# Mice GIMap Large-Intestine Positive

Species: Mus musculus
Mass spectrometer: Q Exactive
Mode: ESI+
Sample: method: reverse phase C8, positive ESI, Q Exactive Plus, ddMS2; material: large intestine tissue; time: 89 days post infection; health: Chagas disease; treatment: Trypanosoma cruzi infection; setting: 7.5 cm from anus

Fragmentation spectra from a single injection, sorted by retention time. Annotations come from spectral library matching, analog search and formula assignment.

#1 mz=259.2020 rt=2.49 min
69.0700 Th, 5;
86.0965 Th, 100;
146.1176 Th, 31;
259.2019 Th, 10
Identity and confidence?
C13H27N2O3+; most likely C13H26N2O3 as [M+H]+. No structure assigned.
Fragment ions: 259.2019 C13H27N2O3+ precursor | 146.1176 C7H16NO2+ (C6H11NO lost) | 86.0965 C5H12N+ (C8H15NO3 lost) | 69.0700 C5H9+ (C8H18N2O3 lost)

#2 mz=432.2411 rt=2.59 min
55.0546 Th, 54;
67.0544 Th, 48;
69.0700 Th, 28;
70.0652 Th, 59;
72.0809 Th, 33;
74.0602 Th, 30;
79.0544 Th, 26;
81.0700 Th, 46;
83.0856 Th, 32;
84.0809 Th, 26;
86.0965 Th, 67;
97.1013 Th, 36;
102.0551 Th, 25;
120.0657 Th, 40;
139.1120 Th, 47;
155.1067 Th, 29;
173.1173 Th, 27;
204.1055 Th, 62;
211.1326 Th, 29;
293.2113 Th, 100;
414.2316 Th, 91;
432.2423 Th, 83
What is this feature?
Ion formula probably C21H38NO6S+.
Fragment ions: 432.2423 C21H38NO6S+ precursor | 414.2316 C21H36NO5S+ (H2O lost) | 293.2113 C18H29O3+ (C3H9NO3S lost) | 211.1326 C12H19O3+ | 204.1055 C9H18NO2S+ | 173.1173 C9H17O3+ | 155.1067 C9H15O2+ | 139.1120 C9H15O+ | 120.0657 C4H10NO3+ | 102.0551 C4H8NO2+ | 97.1013 C7H13+ | 86.0965 C5H12N+ | 84.0809 C5H10N+ | 83.0856 C6H11+ | 81.0700 C6H9+ | 79.0544 C6H7+ | 74.0602 C3H8NO+ | 72.0809 C4H10N+ | 70.0652 C4H8N+ | 69.0700 C5H9+ | 67.0544 C5H7+ | 55.0546 C4H7+

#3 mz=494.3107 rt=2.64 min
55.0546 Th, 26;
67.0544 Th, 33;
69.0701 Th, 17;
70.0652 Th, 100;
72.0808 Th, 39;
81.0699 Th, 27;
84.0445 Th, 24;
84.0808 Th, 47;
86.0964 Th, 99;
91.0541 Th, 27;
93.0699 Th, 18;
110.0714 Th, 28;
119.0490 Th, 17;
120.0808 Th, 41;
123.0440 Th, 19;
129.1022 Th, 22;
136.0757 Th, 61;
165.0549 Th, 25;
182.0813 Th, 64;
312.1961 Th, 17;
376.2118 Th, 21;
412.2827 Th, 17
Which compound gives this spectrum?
C27H44NO7+; most likely C27H43NO7 as [M+H]+. No structure assigned.
Fragment ions: 412.2827 C23H40O6+• | 376.2118 C21H30NO5+ (C6H14O2 lost) | 182.0813 C9H12NO3+ | 165.0549 C9H9O3+ | 136.0757 C8H10NO+ | 123.0440 C7H7O2+ | 120.0808 C8H10N+ | 119.0490 C8H7O+ | 93.0699 C7H9+ | 91.0541 C7H7+ | 86.0964 C5H12N+ | 84.0808 C5H10N+ | 84.0445 C4H6NO+ | 81.0699 C6H9+ | 72.0808 C4H10N+ | 70.0652 C4H8N+ | 69.0701 C5H9+ | 67.0544 C5H7+ | 55.0546 C4H7+

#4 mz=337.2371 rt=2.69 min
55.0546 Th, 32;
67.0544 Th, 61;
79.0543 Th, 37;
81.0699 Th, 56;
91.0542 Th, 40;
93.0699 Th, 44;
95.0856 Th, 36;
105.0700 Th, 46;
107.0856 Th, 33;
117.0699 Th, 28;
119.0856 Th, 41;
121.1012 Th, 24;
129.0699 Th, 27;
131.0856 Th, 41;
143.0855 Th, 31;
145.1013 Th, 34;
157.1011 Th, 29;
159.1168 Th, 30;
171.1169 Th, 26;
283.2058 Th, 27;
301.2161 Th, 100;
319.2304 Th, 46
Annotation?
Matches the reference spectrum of PGB1. Formula C20H32O4, ion [M+H]+, structure CCCCCC(O)C=CC1=C(CCCCCCC(=O)O)C(=O)CC1. No standard was run, so an isomer is possible.
Fragment ions: 301.2161 C20H29O2+ (2 H2O lost) | 283.2058 C20H27O+ (3 H2O lost) | 171.1169 C13H15+ (C7H18O4 lost) | 159.1168 C12H15+ (C8H18O4 lost) | 157.1011 C12H13+ (C8H20O4 lost) | 145.1013 C11H13+ (C9H20O4 lost) | 143.0855 C11H11+ (C9H22O4 lost) | 131.0856 C10H11+ | 129.0699 C10H9+ | 121.1012 C9H13+ | 119.0856 C9H11+ | 117.0699 C9H9+ | 107.0856 C8H11+ | 105.0700 C8H9+ | 95.0856 C7H11+ | 93.0699 C7H9+ | 91.0542 C7H7+ | 81.0699 C6H9+ | 79.0543 C6H7+ | 67.0544 C5H7+ | 55.0546 C4H7+

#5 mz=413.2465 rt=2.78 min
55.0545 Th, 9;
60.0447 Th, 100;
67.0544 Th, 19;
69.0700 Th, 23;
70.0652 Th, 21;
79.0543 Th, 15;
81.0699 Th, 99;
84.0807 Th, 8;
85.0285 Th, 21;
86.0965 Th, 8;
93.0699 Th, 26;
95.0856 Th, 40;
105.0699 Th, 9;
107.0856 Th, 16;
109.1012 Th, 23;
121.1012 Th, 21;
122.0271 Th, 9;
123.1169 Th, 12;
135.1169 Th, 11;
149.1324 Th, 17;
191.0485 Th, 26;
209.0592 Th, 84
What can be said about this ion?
C21H37N2O4S+; most likely C21H36N2O4S as [M+H]+. No structure assigned.
Structure candidates for C21H36N2O4S [M+H]+, most likely first: CC(C)=CCCC(C)=CCCC(C)=CCSCC(NC(=O)C(N)CO)C(=O)O (in silico), p=21% | none of these, p=79%
Fragment ions: 149.1324 C11H17+ | 135.1169 C10H15+ | 123.1169 C9H15+ | 122.0271 C3H8NO2S+ | 121.1012 C9H13+ | 109.1012 C8H13+ | 107.0856 C8H11+ | 105.0699 C8H9+ | 95.0856 C7H11+ | 93.0699 C7H9+ | 86.0965 C5H12N+ | 85.0285 C4H5O2+ | 84.0807 C5H10N+ | 81.0699 C6H9+ | 79.0543 C6H7+ | 70.0652 C4H8N+ | 69.0700 C5H9+ | 67.0544 C5H7+ | 60.0447 C2H6NO+ | 55.0545 C4H7+

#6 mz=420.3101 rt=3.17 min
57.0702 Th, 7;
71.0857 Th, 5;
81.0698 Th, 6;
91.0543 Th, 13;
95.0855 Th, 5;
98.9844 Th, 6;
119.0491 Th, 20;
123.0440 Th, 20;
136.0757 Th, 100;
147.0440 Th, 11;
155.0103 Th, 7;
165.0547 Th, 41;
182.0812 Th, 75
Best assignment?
Level 2: Tyr-C16:0 | C25H41NO4 | [M+H]+ | O=C(CCCCCCCCCCCCCCC)NC(Cc1ccc(O)cc1)C(=O)O Branching and double-bond position are not determined by this spectrum.
Fragment ions: 182.0812 C9H12NO3+ | 165.0547 C9H9O3+ | 147.0440 C9H7O2+ | 136.0757 C8H10NO+ | 123.0440 C7H7O2+ | 119.0491 C8H7O+ | 95.0855 C7H11+ | 91.0543 C7H7+ | 81.0698 C6H9+ | 71.0857 C5H11+ | 57.0702 C4H9+

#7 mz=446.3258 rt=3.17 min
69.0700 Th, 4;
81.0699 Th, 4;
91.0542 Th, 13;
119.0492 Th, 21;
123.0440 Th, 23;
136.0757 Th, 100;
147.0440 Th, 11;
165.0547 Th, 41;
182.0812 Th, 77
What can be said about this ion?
Ion formula C27H44NO4+; adduct and structure open.
Fragment ions: 182.0812 C9H12NO3+ | 165.0547 C9H9O3+ | 147.0440 C9H7O2+ | 136.0757 C8H10NO+ | 123.0440 C7H7O2+ | 119.0492 C8H7O+ | 91.0542 C7H7+ | 81.0699 C6H9+ | 69.0700 C5H9+

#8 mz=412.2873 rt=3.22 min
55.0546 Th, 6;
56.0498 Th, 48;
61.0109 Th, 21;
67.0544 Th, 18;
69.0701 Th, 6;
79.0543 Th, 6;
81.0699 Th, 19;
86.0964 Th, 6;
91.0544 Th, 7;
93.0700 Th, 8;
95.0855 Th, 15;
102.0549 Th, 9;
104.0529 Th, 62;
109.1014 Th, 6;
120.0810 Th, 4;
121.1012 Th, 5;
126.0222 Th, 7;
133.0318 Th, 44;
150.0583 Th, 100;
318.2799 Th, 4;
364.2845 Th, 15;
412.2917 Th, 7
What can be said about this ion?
FA 18:2 amide of methionine, C23H41NO3S, [M+H]+ (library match). Double-bond position and branching are not determined.
Fragment ions: 412.2917 C23H42NO3S+ precursor | 364.2845 C22H38NO3+ (CH4S lost) | 318.2799 C21H36NO+ (C2H6O2S lost) | 150.0583 C5H12NO2S+ | 133.0318 C5H9O2S+ | 121.1012 C9H13+ | 109.1014 C8H13+ | 104.0529 C4H10NS+ | 102.0549 C4H8NO2+ | 95.0855 C7H11+ | 93.0700 C7H9+ | 91.0544 C7H7+ | 81.0699 C6H9+ | 79.0543 C6H7+ | 69.0701 C5H9+ | 67.0544 C5H7+ | 61.0109 C2H5S+ | 56.0498 C3H6N+ | 55.0546 C4H7+

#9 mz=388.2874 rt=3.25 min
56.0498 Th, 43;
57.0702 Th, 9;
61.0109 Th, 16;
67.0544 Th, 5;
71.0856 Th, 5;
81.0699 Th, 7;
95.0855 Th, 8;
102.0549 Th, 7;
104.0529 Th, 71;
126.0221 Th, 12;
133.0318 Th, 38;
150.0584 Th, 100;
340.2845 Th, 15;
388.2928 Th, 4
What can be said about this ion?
[M+H]+, C21H41NO3S, CCCCCCCCCCCCCCCC(=O)NC(CCSC)C(=O)O, Met-C16:0 [level 2] Chain, branch and double-bond positions are not determined.
Fragment ions: 340.2845 C20H38NO3+ (CH4S lost) | 150.0584 C5H12NO2S+ | 133.0318 C5H9O2S+ | 104.0529 C4H10NS+ | 102.0549 C4H8NO2+ | 95.0855 C7H11+ | 81.0699 C6H9+ | 71.0856 C5H11+ | 67.0544 C5H7+ | 61.0109 C2H5S+ | 57.0702 C4H9+ | 56.0498 C3H6N+

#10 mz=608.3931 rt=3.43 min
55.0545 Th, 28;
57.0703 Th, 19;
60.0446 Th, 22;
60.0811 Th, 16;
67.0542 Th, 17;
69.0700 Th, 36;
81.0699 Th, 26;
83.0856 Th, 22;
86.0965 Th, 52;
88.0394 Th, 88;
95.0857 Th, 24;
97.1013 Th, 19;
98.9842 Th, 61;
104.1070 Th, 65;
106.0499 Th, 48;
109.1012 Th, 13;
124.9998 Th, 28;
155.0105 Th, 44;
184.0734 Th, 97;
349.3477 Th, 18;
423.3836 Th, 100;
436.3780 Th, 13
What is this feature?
Lipid LPS 24:1 (C30H58NO9P, [M+H]+); chains and positions are not fixed.
Fragment ions: 436.3780 C27H50NO3+ (C3H9O6P lost) | 423.3836 C27H51O3+ (C3H8NO6P lost) | 349.3477 C24H45O+ | 184.0734 C5H15NO4P+ | 155.0105 C3H8O5P+ | 124.9998 C2H6O4P+ | 109.1012 C8H13+ | 106.0499 C3H8NO3+ | 104.1070 C5H14NO+ | 98.9842 H4O4P+ | 97.1013 C7H13+ | 95.0857 C7H11+ | 88.0394 C3H6NO2+ | 86.0965 C5H12N+ | 83.0856 C6H11+ | 81.0699 C6H9+ | 69.0700 C5H9+ | 67.0542 C5H7+ | 60.0811 C3H10N+ | 60.0446 C2H6NO+ | 57.0703 C4H9+ | 55.0545 C4H7+

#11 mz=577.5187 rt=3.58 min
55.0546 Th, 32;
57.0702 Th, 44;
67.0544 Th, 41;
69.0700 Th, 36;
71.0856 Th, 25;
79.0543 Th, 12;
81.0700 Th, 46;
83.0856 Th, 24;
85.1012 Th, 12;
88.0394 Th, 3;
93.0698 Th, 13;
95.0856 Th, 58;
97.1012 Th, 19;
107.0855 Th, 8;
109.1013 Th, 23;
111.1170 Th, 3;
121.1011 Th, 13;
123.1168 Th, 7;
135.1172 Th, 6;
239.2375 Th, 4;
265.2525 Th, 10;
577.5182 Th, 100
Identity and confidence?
Ion formula probably C37H69O4+.
Fragment ions: 577.5182 C37H69O4+ precursor | 265.2525 C18H33O+ | 239.2375 C16H31O+ | 135.1172 C10H15+ | 123.1168 C9H15+ | 121.1011 C9H13+ | 111.1170 C8H15+ | 109.1013 C8H13+ | 107.0855 C8H11+ | 97.1012 C7H13+ | 95.0856 C7H11+ | 93.0698 C7H9+ | 85.1012 C6H13+ | 83.0856 C6H11+ | 81.0700 C6H9+ | 79.0543 C6H7+ | 71.0856 C5H11+ | 69.0700 C5H9+ | 67.0544 C5H7+ | 57.0702 C4H9+ | 55.0546 C4H7+

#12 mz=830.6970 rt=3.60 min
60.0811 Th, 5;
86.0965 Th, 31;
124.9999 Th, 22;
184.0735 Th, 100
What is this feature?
Lipid: PC O-40:1 (C48H96NO7P, [M+H]+). Only the total of carbons and double bonds is known.
Fragment ions: 184.0735 C5H15NO4P+ | 124.9999 C2H6O4P+ | 86.0965 C5H12N+ | 60.0811 C3H10N+

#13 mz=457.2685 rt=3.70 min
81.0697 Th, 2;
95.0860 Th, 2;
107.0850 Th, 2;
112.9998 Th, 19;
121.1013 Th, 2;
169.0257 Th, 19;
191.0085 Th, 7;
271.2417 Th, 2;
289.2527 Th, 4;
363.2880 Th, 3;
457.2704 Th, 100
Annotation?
C22H43NaO6P+; most likely C22H43O6P as [M+Na]+. No structure assigned. Another ion of the same compound would help confirm this.
Fragment ions: 457.2704 C22H43NaO6P+ precursor | 363.2880 C21H40NaO3+ (CH3O3P lost) | 289.2527 C20H33O+ (C2H10NaO5P lost) | 271.2417 C20H31+ (C2H12NaO6P lost) | 191.0085 C4H9NaO5P+ | 121.1013 C9H13+ | 107.0850 C8H11+ | 95.0860 C7H11+ | 81.0697 C6H9+

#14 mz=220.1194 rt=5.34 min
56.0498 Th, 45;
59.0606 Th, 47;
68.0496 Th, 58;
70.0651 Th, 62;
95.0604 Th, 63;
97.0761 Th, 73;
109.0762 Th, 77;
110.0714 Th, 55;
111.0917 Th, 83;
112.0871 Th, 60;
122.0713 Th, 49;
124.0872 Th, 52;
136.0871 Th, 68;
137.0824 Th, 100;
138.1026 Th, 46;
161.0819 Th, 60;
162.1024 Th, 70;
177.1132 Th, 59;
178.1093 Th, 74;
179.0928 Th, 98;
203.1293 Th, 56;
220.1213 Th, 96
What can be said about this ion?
Ion formula probably C10H14N5O+.
Fragment ions: 220.1213 C10H14N5O+ precursor | 179.0928 C8H11N4O+ (C2H3N lost) | 178.1093 C8H12N5+ (C2H2O lost) | 162.1024 C9H12N3+ (CH2N2O lost) | 161.0819 C8H9N4+ (C2H5NO lost) | 138.1026 C7H12N3+ (C3H2N2O lost) | 137.0824 C6H9N4+ (C4H5NO lost) | 136.0871 C7H10N3+ (C3H4N2O lost) | 124.0872 C6H10N3+ (C4H4N2O lost) | 122.0713 C6H8N3+ (C4H6N2O lost) | 112.0871 C5H10N3+ (C5H4N2O lost) | 111.0917 C6H11N2+ (C4H3N3O lost) | 110.0714 C5H8N3+ (C5H6N2O lost) | 109.0762 C6H9N2+ (C4H5N3O lost) | 97.0761 C5H9N2+ (C5H5N3O lost) | 95.0604 C5H7N2+ (C5H7N3O lost) | 70.0651 C4H8N+ (C6H6N4O lost) | 68.0496 C4H6N+ (C6H8N4O lost) | 59.0606 C2H7N2+ (C8H7N3O lost) | 56.0498 C3H6N+ (C7H8N4O lost)

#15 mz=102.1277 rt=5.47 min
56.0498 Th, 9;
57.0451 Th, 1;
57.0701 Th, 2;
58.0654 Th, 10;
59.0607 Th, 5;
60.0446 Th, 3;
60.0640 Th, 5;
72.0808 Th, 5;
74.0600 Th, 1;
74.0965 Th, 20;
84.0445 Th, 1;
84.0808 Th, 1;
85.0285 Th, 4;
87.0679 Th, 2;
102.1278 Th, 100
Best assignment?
Ion formula C6H16N+; adduct and structure open. May be an in-source fragment.
Fragment ions: 102.1278 C6H16N+ precursor | 74.0965 C4H12N+ (C2H4 lost) | 72.0808 C4H10N+ (C2H6 lost) | 58.0654 C3H8N+ (C3H8 lost) | 57.0701 C4H9+ (C2H7N lost)
